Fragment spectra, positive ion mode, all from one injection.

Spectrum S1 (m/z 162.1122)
(162.112,1.00) [precursor]|(103.039,0.38) [C4H7O3+]|(102.092,0.32) [C5H12NO+]|(85.028,0.33) [C4H5O2+]
Ion formula C7H16NO3+; adduct and structure open. Observed at 0.3 min.

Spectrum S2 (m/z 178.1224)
(178.124,0.24) [precursor]|(119.049,0.27) [C8H7O+]|(91.053,1.00) [C7H7+]
Ion formula C11H16NO+; adduct and structure open. Observed at 2.2 min.
Candidates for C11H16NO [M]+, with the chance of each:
- (2-formylphenyl)methyl-trimethylazanium, C[N+](C)(C)Cc1ccccc1C=O 0.38
- (4-formylphenyl)methyl-trimethylazanium, C[N+](C)(C)Cc1ccc(C=O)cc1 0.25
- trimethyl-(2-oxo-1-phenylethyl)azanium, C[N+](C)(C)C(C=O)c1ccccc1 0.05
- trimethyl(phenacyl)azanium, C[N+](C)(C)CC(=O)c1ccccc1 0.05
- other 0.27

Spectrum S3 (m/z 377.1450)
(377.147,0.68) [precursor]|(359.140,0.09)|(244.090,0.09)|(243.087,1.00)|(216.077,0.31) [C11H10N3O2+]|(200.081,0.11) [C11H10N3O+]|(198.066,0.27) [C11H8N3O+]|(190.096,0.07) [C10H12N3O+]|
(186.100,0.07)|(175.087,0.07)|(172.088,0.71)|(145.076,0.07) [C9H9N2+]|(86.095,0.09)|(84.080,0.17)
[M+H]+ of C17H20N4O6. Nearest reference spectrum Riboflavin, c12cc(C)c(C)cc1nc1c(=O)[nH]c(=O)nc-1n2CC(O)C(O)C(O)CO; the fit is partial, so an isomer is as likely. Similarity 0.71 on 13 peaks. Observed at 2.3 min.

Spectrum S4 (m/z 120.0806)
(120.080,0.70) [precursor]|(118.068,0.04)|(108.958,0.10)|(105.046,0.09)|(103.053,1.00) [C8H7+]|(102.089,0.12)|(101.118,0.05)|(96.997,0.06)|
(95.049,0.22)|(93.067,0.05)|(91.055,0.33) [C7H7+]|(77.942,0.05)|(77.039,0.17) [C6H5+]
Ion formula C8H10N+; adduct and structure open. Observed at 1.1 min.

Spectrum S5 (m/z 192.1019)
(192.103,1.00) [precursor]|(181.068,0.03)|(150.090,0.17) [C9H12NO+]|(149.084,0.06)|(147.085,0.02)|(134.061,0.05) [C8H8NO+]|(131.074,0.02)|(129.068,0.03)|
(122.059,0.04) [C7H8NO+]|(121.091,0.03)|(119.091,0.03)|(109.080,0.02)|(108.081,0.10) [C7H10N+]|(81.069,0.09) [C6H9+]
Ion formula C11H14NO2+; adduct and structure open. Observed at 2.4 min.

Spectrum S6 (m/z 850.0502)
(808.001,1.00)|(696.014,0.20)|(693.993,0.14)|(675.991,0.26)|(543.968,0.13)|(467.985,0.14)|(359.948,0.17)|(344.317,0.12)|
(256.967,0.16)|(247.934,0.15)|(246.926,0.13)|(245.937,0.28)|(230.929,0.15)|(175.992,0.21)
No annotation. Observed at 0.9 min.

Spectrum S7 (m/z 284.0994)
(214.941,0.18)|(206.928,0.09)|(205.936,0.10)|(204.947,0.09)|(188.922,0.22)|(153.041,0.39) [C5H5N4O2+]|(152.058,1.00)|(142.084,0.07)|
(136.062,0.08)|(135.031,0.14) [C5H3N4O+]|(110.036,0.18)|(93.067,0.08) [C2H9N2O2+]|(84.958,0.08)|(83.086,0.11) [C6H11+]
C10H14N5O5+; most likely C10H13N5O5 as [M+H]+. No structure assigned. Observed at 0.5 min.
Candidates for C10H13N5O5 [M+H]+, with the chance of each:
- Guanosine, Nc1nc2c(ncn2C2OC(CO)C(O)C2O)c(=O)[nH]1 0.26
- other 0.74

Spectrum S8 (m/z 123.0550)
(123.055,1.00) [precursor]|(96.044,0.26) [C5H6NO+]|(80.049,0.89) [C5H6N+]|(78.032,0.09) [C5H4N+]
Nicotinamide, NC(=O)c1cccnc1; C6H6N2O, [M+H]+. No standard was run. Observed at 0.4 min.
Candidates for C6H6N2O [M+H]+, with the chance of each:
- Nicotinamide, NC(=O)c1cccnc1 0.90
- other 0.10

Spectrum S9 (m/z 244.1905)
(226.181,1.00) [C13H24NO2+]|(198.185,0.38) [C12H24NO+]|(181.158,0.24) [C12H21O+]|(180.177,0.66)|(124.113,0.23) [C8H14N+]|(121.104,0.25)|(111.079,0.27) [C7H11O+]|(107.085,0.22) [C8H11+]|
(97.065,0.21) [C6H9O+]|(93.069,0.56) [C7H9+]|(86.059,0.30) [C4H8NO+]|(83.086,0.31) [C6H11+]|(81.070,0.58) [C6H9+]|(79.054,0.26) [C6H7+]
C13H26NO3+; most likely C13H25NO3 as [M+H]+. No structure assigned. Observed at 2.5 min.

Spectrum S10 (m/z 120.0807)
(120.081,0.23) [precursor]|(118.011,0.07)|(105.045,0.20)|(103.054,1.00) [C8H7+]|(102.971,0.07)|(102.090,0.06)|(95.046,0.06)|(93.072,0.15)|
(84.962,0.06)|(77.035,0.05)
Ion formula C8H10N+; adduct and structure open. Observed at 0.7 min.

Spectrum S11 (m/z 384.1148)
(384.113,0.10) [precursor]|(252.073,1.00) [C9H10N5O4+]|(234.061,0.17)|(192.049,0.35) [C6H10NO6+]|(188.054,0.41) [C7H10NO5+]|(162.077,0.58)|(160.057,0.06)|(148.061,0.26)|
(136.061,0.34)|(119.034,0.10)|(115.089,0.07)|(97.063,0.06)|(86.095,0.08)|(84.081,0.26)
[M+H]+ of C14H17N5O8. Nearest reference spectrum S-N6-succinyladenosine, O=C(O)CC(Nc1ncnc2c1ncn2C1OC(CO)C(O)C1O)C(=O)O; the fit is partial, so an isomer is as likely. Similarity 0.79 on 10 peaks. Observed at 2.2 min.

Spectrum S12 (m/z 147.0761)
(130.050,0.15) [C5H8NO3+]|(102.055,0.05) [C4H8NO2+]|(84.081,0.17)|(84.044,1.00) [C4H6NO+]
[M+H]+ of Glutamine (C5H10N2O3); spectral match. N=C(O)CCC(N)C(=O)O. Observed at 0.3 min.

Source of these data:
Organism or sample type: Mus musculus
Instrument: maXis
Study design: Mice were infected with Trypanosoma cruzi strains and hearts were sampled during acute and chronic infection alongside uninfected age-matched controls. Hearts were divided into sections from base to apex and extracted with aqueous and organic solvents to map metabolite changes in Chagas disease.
Run details: health: uninfected control; material: heart tissue
Title: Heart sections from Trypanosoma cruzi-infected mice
